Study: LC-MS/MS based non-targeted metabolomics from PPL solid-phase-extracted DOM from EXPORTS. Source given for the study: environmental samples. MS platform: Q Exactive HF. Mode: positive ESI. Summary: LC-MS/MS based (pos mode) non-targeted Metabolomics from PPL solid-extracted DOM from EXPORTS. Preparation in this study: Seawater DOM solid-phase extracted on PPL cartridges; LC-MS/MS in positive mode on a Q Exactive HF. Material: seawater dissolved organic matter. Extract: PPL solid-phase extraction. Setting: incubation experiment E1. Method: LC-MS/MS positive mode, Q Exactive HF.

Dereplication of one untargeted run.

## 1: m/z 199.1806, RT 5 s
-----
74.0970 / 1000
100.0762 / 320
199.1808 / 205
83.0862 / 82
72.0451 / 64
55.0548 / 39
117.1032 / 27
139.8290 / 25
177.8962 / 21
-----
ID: Ion C11H23N2O+, likely [M+H]+ of C11H22N2O; structure open. Likely class: Organic carbonic acids and derivatives.
Peak assignments: 72.0451 C3H6NO+ | 74.0970 C4H12N+ | 83.0862 C6H11+ | 100.0762 C5H10NO+ (loss of C6H13N) | 199.1808 precursor
Chance of each structure for C11H22N2O [M+H]+: 3-cyclohexyl-1,1-diethylurea, CCN(CC)C(=O)NC1CCCCC1: 0.20 | other: 0.80

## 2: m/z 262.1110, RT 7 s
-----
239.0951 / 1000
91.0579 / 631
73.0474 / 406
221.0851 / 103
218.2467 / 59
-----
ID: No annotation.

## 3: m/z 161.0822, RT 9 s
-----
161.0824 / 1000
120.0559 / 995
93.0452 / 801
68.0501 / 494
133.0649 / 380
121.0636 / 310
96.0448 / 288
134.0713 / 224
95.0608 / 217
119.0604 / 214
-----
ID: The ion is C8H9N4+.
Peak assignments: 68.0501 C4H6N+ (loss of C4H3N3) | 93.0452 C5H5N2+ (loss of C3H4N2) | 95.0608 C5H7N2+ (loss of C3H2N2) | 119.0604 C7H7N2+ (loss of CH2N2) | 120.0559 C6H6N3+ (loss of C2H3N) | 121.0636 C6H7N3+• | 134.0713 C7H8N3+ (loss of HCN) | 161.0824 precursor

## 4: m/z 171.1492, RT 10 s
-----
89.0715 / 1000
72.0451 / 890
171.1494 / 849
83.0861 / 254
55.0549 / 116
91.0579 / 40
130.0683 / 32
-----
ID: Ion C9H19N2O+, likely [M+H]+ of C9H18N2O; structure open.
Peak assignments: 55.0549 C4H7+ | 72.0451 C3H6NO+ (loss of C6H13N) | 83.0861 C6H11+ (loss of C3H8N2O) | 89.0715 C3H9N2O+ (loss of C6H10) | 171.1494 precursor
Chance of each structure for C9H18N2O [M+H]+: 3-Cyclohexyl-1,1-dimethylurea, CN(C)C(=O)NC1CCCCC1: 0.14 | other: 0.86

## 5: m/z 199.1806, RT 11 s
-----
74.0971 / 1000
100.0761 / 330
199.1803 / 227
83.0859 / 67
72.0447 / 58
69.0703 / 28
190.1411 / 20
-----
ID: Ion C11H23N2O+, likely [M+H]+ of C11H22N2O; structure open. Likely class: Organic carbonic acids and derivatives.
Peak assignments: 72.0447 C3H6NO+ | 74.0971 C4H12N+ | 83.0859 C6H11+ | 100.0761 C5H10NO+ (loss of C6H13N) | 199.1803 precursor
Chance of each structure for C11H22N2O [M+H]+: 3-cyclohexyl-1,1-diethylurea, CCN(CC)C(=O)NC1CCCCC1: 0.20 | other: 0.80

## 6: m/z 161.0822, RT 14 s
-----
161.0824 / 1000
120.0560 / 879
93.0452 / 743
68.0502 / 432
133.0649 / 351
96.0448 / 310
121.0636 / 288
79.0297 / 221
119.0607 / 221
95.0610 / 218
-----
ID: The ion is C8H9N4+.
Peak assignments: 68.0502 C4H6N+ (loss of C4H3N3) | 79.0297 C4H3N2+ (loss of C4H6N2) | 93.0452 C5H5N2+ (loss of C3H4N2) | 95.0610 C5H7N2+ (loss of C3H2N2) | 119.0607 C7H7N2+ (loss of CH2N2) | 120.0560 C6H6N3+ (loss of C2H3N) | 121.0636 C6H7N3+• | 161.0824 precursor

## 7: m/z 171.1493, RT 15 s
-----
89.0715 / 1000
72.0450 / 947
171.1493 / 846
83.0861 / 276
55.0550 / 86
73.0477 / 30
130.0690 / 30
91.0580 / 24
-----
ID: Ion C9H19N2O+, likely [M+H]+ of C9H18N2O; structure open.
Peak assignments: 55.0550 C4H7+ | 72.0450 C3H6NO+ (loss of C6H13N) | 83.0861 C6H11+ (loss of C3H8N2O) | 89.0715 C3H9N2O+ (loss of C6H10) | 171.1493 precursor
Chance of each structure for C9H18N2O [M+H]+: 3-Cyclohexyl-1,1-dimethylurea, CN(C)C(=O)NC1CCCCC1: 0.14 | other: 0.86

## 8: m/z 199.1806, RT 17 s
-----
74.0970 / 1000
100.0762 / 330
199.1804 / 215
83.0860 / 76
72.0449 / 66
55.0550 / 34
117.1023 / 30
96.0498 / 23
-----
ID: Ion C11H23N2O+, likely [M+H]+ of C11H22N2O; structure open. Likely class: Organic carbonic acids and derivatives.
Peak assignments: 72.0449 C3H6NO+ | 74.0970 C4H12N+ | 83.0860 C6H11+ | 100.0762 C5H10NO+ (loss of C6H13N) | 199.1804 precursor
Chance of each structure for C11H22N2O [M+H]+: 3-cyclohexyl-1,1-diethylurea, CCN(CC)C(=O)NC1CCCCC1: 0.20 | other: 0.80

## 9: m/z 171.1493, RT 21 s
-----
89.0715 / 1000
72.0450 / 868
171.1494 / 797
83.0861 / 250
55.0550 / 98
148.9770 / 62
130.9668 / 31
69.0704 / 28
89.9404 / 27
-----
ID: Ion C9H19N2O+, likely [M+H]+ of C9H18N2O; structure open.
Peak assignments: 55.0550 C4H7+ | 72.0450 C3H6NO+ (loss of C6H13N) | 83.0861 C6H11+ (loss of C3H8N2O) | 89.0715 C3H9N2O+ (loss of C6H10) | 171.1494 precursor
Chance of each structure for C9H18N2O [M+H]+: 3-Cyclohexyl-1,1-dimethylurea, CN(C)C(=O)NC1CCCCC1: 0.14 | other: 0.86

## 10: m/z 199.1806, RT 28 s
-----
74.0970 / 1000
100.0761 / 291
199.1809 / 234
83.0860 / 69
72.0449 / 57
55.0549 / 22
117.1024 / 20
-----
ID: Ion C11H23N2O+, likely [M+H]+ of C11H22N2O; structure open. Likely class: Organic carbonic acids and derivatives.
Peak assignments: 72.0449 C3H6NO+ | 74.0970 C4H12N+ | 83.0860 C6H11+ | 100.0761 C5H10NO+ (loss of C6H13N) | 199.1809 precursor
Chance of each structure for C11H22N2O [M+H]+: 3-cyclohexyl-1,1-diethylurea, CCN(CC)C(=O)NC1CCCCC1: 0.20 | other: 0.80

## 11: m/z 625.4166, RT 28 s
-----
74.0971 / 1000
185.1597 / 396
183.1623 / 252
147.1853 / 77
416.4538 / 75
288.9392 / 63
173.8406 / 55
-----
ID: No annotation.

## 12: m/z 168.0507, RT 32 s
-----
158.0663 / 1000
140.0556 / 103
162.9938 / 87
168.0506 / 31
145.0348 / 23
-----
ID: Unassigned.

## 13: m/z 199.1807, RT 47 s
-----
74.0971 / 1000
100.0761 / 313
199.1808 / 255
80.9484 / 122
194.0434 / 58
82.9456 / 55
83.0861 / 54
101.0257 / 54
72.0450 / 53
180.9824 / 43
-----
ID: Ion C11H23N2O+, likely [M+H]+ of C11H22N2O; structure open. Likely class: Organic carbonic acids and derivatives.
Peak assignments: 72.0450 C3H6NO+ | 74.0971 C4H12N+ | 83.0861 C6H11+ | 100.0761 C5H10NO+ (loss of C6H13N) | 199.1808 precursor
Chance of each structure for C11H22N2O [M+H]+: 3-cyclohexyl-1,1-diethylurea, CCN(CC)C(=O)NC1CCCCC1: 0.20 | other: 0.80

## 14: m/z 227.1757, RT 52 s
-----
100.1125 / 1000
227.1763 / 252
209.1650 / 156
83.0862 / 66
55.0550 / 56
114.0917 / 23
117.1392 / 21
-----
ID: The ion is C12H23N2O2+.
Peak assignments: 55.0550 C4H7+ | 83.0862 C6H11+ | 100.1125 C6H14N+ | 209.1650 C12H21N2O+ (loss of H2O) | 227.1763 precursor

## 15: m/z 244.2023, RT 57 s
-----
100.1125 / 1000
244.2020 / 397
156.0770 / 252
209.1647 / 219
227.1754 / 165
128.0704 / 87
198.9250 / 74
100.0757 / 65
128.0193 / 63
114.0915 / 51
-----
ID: Ion C12H26N3O2+, likely [M+H]+ of C12H25N3O2; structure open.
Peak assignments: 100.0757 C5H10NO+ | 100.1125 C6H14N+ | 114.0915 C6H12NO+ | 128.0704 C6H10NO2+ | 209.1647 C12H21N2O+ (loss of H2O + NH3) | 227.1754 C12H23N2O2+ (loss of NH3) | 244.2020 precursor
Chance of each structure for C12H25N3O2 [M+H]+: N'-(6-aminohexyl)hexanediamide, NCCCCCCNC(=O)CCCCC(N)=O: 0.52 | other: 0.48

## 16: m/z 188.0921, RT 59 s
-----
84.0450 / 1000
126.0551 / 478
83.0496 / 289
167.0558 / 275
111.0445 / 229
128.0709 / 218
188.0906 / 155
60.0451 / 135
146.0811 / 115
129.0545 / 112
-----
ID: The ion is C8H14NO4+. Likely class: Organooxygen compounds.
Peak assignments: 60.0451 C2H6NO+ | 83.0496 C5H7O+ | 84.0450 C4H6NO+ | 111.0445 C6H7O2+ (loss of C2H7NO2) | 126.0551 C6H8NO2+ (loss of C2H6O2) | 128.0709 C6H10NO2+ (loss of C2H4O2) | 129.0545 C6H9O3+ (loss of C2H5NO) | 146.0811 C6H12NO3+ (loss of C2H2O) | 188.0906 precursor

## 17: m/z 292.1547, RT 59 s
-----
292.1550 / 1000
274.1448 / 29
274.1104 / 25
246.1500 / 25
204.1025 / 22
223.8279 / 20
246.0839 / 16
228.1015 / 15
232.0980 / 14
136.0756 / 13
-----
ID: The ion is C16H22NO4+.
Peak assignments: 136.0756 C8H10NO+ | 204.1025 C12H14NO2+ (loss of C4H8O2) | 232.0980 C13H14NO3+ (loss of C3H8O) | 246.1500 C15H20NO2+ (loss of CH2O2) | 274.1448 C16H20NO3+ (loss of H2O) | 292.1550 precursor
Chance of each structure for C16H21NO4 [M+H]+: 4-cyano-4-(3,4-dimethoxyphenyl)-5-methylhexanoic acid, COc1ccc(C(C#N)(CCC(=O)O)C(C)C)cc1OC: 0.45 | CC(=O)C(C)N1C(=O)C(C(C)C)Oc2ccc(CO)cc21: 0.06 | other: 0.49

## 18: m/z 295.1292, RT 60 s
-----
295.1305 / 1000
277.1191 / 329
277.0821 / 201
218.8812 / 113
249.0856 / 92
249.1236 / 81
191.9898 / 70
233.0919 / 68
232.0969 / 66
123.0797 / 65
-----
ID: The ion is C14H19N2O5+.
Peak assignments: 232.0969 C13H14NO3+ (loss of CH5NO2) | 233.0919 C12H13N2O3+ (loss of C2H6O2) | 249.1236 C13H17N2O3+ (loss of CH2O2) | 277.1191 C14H17N2O4+ (loss of H2O) | 295.1305 precursor

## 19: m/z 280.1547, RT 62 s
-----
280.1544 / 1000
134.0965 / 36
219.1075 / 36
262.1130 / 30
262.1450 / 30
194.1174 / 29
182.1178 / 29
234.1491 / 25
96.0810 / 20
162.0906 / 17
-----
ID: The ion is C15H22NO4+.
Peak assignments: 96.0810 C6H10N+ | 134.0965 C9H12N+ | 182.1178 C10H16NO2+ (loss of C5H6O2) | 194.1174 C11H16NO2+ (loss of C4H6O2) | 234.1491 C14H20NO2+ (loss of CH2O2) | 262.1450 C15H20NO3+ (loss of H2O) | 280.1544 precursor

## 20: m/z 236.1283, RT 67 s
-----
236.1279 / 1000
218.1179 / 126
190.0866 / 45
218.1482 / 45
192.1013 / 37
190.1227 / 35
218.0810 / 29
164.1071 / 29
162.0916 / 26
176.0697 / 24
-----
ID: The ion is C13H18NO3+.
Peak assignments: 162.0916 C10H12NO+ (loss of C3H6O2) | 164.1071 C10H14NO+ (loss of C3H4O2) | 190.0866 C11H12NO2+ (loss of C2H6O) | 190.1227 C12H16NO+ (loss of CH2O2) | 218.1179 C13H16NO2+ (loss of H2O) | 236.1279 precursor

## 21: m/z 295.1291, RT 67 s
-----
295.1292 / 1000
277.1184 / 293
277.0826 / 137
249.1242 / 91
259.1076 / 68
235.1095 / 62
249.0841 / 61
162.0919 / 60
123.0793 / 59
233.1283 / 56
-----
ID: The ion is C14H19N2O5+.
Peak assignments: 162.0919 C10H12NO+ | 233.1283 C13H17N2O2+ (loss of CH2O3) | 249.1242 C13H17N2O3+ (loss of CH2O2) | 259.1076 C14H15N2O3+ (loss of 2 H2O) | 277.1184 C14H17N2O4+ (loss of H2O) | 295.1292 precursor

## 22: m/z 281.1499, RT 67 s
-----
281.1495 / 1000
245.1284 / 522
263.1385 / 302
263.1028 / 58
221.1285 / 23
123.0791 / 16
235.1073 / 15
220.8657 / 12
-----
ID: The ion is C14H21N2O4+.
Peak assignments: 221.1285 C12H17N2O2+ (loss of C2H4O2) | 245.1284 C14H17N2O2+ (loss of 2 H2O) | 281.1495 precursor
Chance of each structure for C14H20N2O4 [M+H]+: NCCCC(NC(Cc1ccccc1)C(=O)O)C(=O)O: 0.16 | 2,5-bis(propylamino)terephthalic acid, CCCNc1cc(C(=O)O)c(NCCC)cc1C(=O)O: 0.09 | other: 0.75

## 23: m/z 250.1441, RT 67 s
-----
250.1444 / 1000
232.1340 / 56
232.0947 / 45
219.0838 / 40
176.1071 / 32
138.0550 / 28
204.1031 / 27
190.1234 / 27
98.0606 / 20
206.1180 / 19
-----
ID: The ion is C14H20NO3+.
Peak assignments: 98.0606 C5H8NO+ | 138.0550 C7H8NO2+ | 176.1071 C11H14NO+ (loss of C3H6O2) | 190.1234 C12H16NO+ (loss of C2H4O2) | 204.1031 C12H14NO2+ (loss of C2H6O) | 206.1180 C12H16NO2+ (loss of C2H4O) | 232.1340 C14H18NO2+ (loss of H2O) | 250.1444 precursor

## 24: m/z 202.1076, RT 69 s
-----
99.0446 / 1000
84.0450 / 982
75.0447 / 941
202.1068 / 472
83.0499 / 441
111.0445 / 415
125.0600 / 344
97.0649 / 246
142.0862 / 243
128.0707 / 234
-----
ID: The ion is C9H16NO4+.
Peak assignments: 75.0447 C3H7O2+ | 83.0499 C5H7O+ | 84.0450 C4H6NO+ | 97.0649 C6H9O+ | 99.0446 C5H7O2+ | 111.0445 C6H7O2+ (loss of C3H9NO2) | 125.0600 C7H9O2+ (loss of C2H7NO2) | 128.0707 C6H10NO2+ (loss of C3H6O2) | 142.0862 C7H12NO2+ (loss of C2H4O2) | 202.1068 precursor

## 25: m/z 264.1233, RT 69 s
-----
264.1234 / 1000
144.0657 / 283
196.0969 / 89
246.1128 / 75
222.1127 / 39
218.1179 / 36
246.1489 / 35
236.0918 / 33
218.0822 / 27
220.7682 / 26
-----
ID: Ion C14H18NO4+, likely [M+H]+ of C14H17NO4; structure open.
Peak assignments: 144.0657 C6H10NO3+ | 196.0969 C10H14NO3+ (loss of C4H4O) | 218.0822 C12H12NO3+ (loss of C2H6O) | 218.1179 C13H16NO2+ (loss of CH2O2) | 222.1127 C12H16NO3+ (loss of C2H2O) | 236.0918 C12H14NO4+ (loss of C2H4) | 246.1128 C14H16NO3+ (loss of H2O) | 264.1234 precursor

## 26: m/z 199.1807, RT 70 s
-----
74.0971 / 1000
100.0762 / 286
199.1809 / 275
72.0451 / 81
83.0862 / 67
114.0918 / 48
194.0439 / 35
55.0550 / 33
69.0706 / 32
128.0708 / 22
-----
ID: Ion C11H23N2O+, likely [M+H]+ of C11H22N2O; structure open. Likely class: Organic carbonic acids and derivatives.
Peak assignments: 72.0451 C3H6NO+ | 74.0971 C4H12N+ | 83.0862 C6H11+ | 100.0762 C5H10NO+ (loss of C6H13N) | 114.0918 C6H12NO+ (loss of C5H11N) | 199.1809 precursor
Chance of each structure for C11H22N2O [M+H]+: 3-cyclohexyl-1,1-diethylurea, CCN(CC)C(=O)NC1CCCCC1: 0.20 | other: 0.80

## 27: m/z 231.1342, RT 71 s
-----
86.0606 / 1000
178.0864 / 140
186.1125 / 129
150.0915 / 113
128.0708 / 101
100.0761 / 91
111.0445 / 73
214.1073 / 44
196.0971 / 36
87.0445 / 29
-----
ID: The ion is C10H19N2O4+. Likely class: Carboxylic acids and derivatives.
Peak assignments: 86.0606 C4H8NO+ | 100.0761 C5H10NO+ | 111.0445 C6H7O2+ | 128.0708 C6H10NO2+ | 150.0915 C9H12NO+ (loss of CH7NO3) | 178.0864 C10H12NO2+ (loss of 2 H2O + NH3) | 186.1125 C9H16NO3+ (loss of CH3NO) | 214.1073 C10H16NO4+ (loss of NH3)

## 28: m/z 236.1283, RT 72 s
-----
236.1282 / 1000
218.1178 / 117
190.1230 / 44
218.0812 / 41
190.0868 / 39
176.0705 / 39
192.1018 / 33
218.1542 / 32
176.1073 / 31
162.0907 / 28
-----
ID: The ion is C13H18NO3+.
Peak assignments: 176.0705 C10H10NO2+ (loss of C3H8O) | 176.1073 C11H14NO+ (loss of C2H4O2) | 190.0868 C11H12NO2+ (loss of C2H6O) | 190.1230 C12H16NO+ (loss of CH2O2) | 192.1018 C11H14NO2+ (loss of C2H4O) | 218.1178 C13H16NO2+ (loss of H2O) | 236.1282 precursor

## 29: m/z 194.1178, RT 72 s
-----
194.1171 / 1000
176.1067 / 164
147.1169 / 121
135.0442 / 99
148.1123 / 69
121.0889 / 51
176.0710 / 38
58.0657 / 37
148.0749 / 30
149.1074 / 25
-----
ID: The ion is C11H16NO2+.
Peak assignments: 58.0657 C3H8N+ | 121.0889 C8H11N+• | 135.0442 C8H7O2+ (loss of C3H9N) | 148.1123 C10H14N+ (loss of CH2O2) | 176.1067 C11H14NO+ (loss of H2O) | 194.1171 precursor

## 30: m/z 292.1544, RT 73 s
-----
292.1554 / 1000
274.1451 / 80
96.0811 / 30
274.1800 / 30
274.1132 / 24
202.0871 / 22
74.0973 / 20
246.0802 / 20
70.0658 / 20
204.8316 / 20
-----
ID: The ion is C16H22NO4+.
Peak assignments: 70.0658 C4H8N+ | 74.0973 C4H12N+ | 96.0811 C6H10N+ | 202.0871 C12H12NO2+ (loss of C4H10O2) | 274.1451 C16H20NO3+ (loss of H2O) | 292.1554 precursor

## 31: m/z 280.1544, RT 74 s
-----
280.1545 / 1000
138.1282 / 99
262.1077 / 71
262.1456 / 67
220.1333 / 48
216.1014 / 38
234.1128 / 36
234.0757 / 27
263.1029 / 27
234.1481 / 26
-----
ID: The ion is C15H22NO4+.
Peak assignments: 138.1282 C9H16N+ | 220.1333 C13H18NO2+ (loss of C2H4O2) | 234.1128 C13H16NO3+ (loss of C2H6O) | 280.1545 precursor

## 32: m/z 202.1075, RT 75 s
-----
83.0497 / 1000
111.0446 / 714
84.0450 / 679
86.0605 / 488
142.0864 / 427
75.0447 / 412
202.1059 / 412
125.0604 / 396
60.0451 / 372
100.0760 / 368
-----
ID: The ion is C9H16NO4+.
Peak assignments: 60.0451 C2H6NO+ | 75.0447 C3H7O2+ | 83.0497 C5H7O+ | 84.0450 C4H6NO+ | 86.0605 C4H8NO+ | 100.0760 C5H10NO+ | 111.0446 C6H7O2+ (loss of C3H9NO2) | 125.0604 C7H9O2+ (loss of C2H7NO2) | 142.0864 C7H12NO2+ (loss of C2H4O2) | 202.1059 precursor

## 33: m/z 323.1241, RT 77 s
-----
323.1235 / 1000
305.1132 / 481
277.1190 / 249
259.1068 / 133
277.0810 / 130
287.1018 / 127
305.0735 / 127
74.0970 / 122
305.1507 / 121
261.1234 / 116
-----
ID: The ion is C15H19N2O6+.
Peak assignments: 74.0970 C4H12N+ | 259.1068 C11H17NO6+• | 261.1234 C14H17N2O3+ (loss of CH2O3) | 277.1190 C14H17N2O4+ (loss of CH2O2) | 305.1132 C15H17N2O5+ (loss of H2O) | 323.1235 precursor

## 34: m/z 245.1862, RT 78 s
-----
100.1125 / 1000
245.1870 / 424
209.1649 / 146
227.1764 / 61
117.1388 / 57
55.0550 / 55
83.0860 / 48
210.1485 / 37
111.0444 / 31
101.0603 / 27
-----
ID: Ion C12H25N2O3+, likely [M+H]+ of C12H24N2O3; structure open.
Peak assignments: 55.0550 C4H7+ | 83.0860 C6H11+ | 100.1125 C6H14N+ | 117.1388 C6H17N2+ | 209.1649 C12H21N2O+ (loss of 2 H2O) | 227.1764 C12H23N2O2+ (loss of H2O) | 245.1870 precursor
Chance of each structure for C12H24N2O3 [M+H]+: 6-(6-aminohexylamino)-6-oxohexanoic acid, NCCCCCCNC(=O)CCCCC(=O)O (in silico): 0.22 | other: 0.78

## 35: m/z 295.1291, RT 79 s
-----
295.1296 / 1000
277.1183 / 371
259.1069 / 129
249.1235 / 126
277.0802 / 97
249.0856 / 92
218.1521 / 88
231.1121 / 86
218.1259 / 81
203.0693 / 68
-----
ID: The ion is C14H19N2O5+.
Peak assignments: 249.1235 C13H17N2O3+ (loss of CH2O2) | 277.1183 C14H17N2O4+ (loss of H2O) | 295.1296 precursor

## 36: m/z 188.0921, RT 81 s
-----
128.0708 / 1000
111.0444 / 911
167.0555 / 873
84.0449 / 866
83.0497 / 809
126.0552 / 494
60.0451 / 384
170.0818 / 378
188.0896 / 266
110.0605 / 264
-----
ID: The ion is C8H14NO4+. Likely class: Organooxygen compounds.
Peak assignments: 60.0451 C2H6NO+ | 83.0497 C5H7O+ | 84.0449 C4H6NO+ | 110.0605 C6H8NO+ (loss of C2H6O3) | 111.0444 C6H7O2+ (loss of C2H7NO2) | 126.0552 C6H8NO2+ (loss of C2H6O2) | 128.0708 C6H10NO2+ (loss of C2H4O2) | 170.0818 C8H12NO3+ (loss of H2O)
Chance of each structure for C8H15NO5 [M+H-H2O]+: 2-(Acetylamino)-2,6-Dideoxy-Alpha-Galactopyranose, CC(=O)NC1C(O)OC(C)C(O)C1O: 0.30 | 3-acetamido-3,6-dideoxy-glucose, CC(=O)NC1C(O)C(C)OC(O)C1O: 0.17 | other: 0.53

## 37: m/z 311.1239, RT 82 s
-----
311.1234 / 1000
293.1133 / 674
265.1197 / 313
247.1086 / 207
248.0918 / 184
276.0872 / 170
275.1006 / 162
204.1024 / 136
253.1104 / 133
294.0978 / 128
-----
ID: Ion C14H19N2O6+, likely [M+H]+ of C14H18N2O6; structure open.
Peak assignments: 204.1024 C12H14NO2+ | 247.1086 C13H15N2O3+ (loss of CH2O2 + H2O) | 248.0918 C13H14NO4+ (loss of CH5NO2) | 265.1197 C13H17N2O4+ (loss of CH2O2) | 276.0872 C14H14NO5+ (loss of H2O + NH3) | 293.1133 C14H17N2O5+ (loss of H2O) | 294.0978 C14H16NO6+ (loss of NH3) | 311.1234 precursor
Chance of each structure for C14H18N2O6 [M+H]+: NC(=O)CCC(NC(Cc1ccc(O)cc1)C(=O)O)C(=O)O: 0.33 | Glutamyltyrosine, NC(CCC(=O)NC(Cc1ccc(O)cc1)C(=O)O)C(=O)O: 0.05 | NC(Cc1ccc(O)cc1C(=O)C(N)CCC(=O)O)C(=O)O: 0.04 | other: 0.58

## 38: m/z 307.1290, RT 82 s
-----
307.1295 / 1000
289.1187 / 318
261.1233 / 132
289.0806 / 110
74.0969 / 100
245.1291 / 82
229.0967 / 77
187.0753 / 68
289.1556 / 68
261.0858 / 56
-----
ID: The ion is C15H19N2O5+.
Peak assignments: 74.0969 C4H12N+ | 187.0753 C12H11O2+ | 245.1291 C14H17N2O2+ (loss of CH2O3) | 261.1233 C14H17N2O3+ (loss of CH2O2) | 289.1187 C15H17N2O4+ (loss of H2O) | 307.1295 precursor
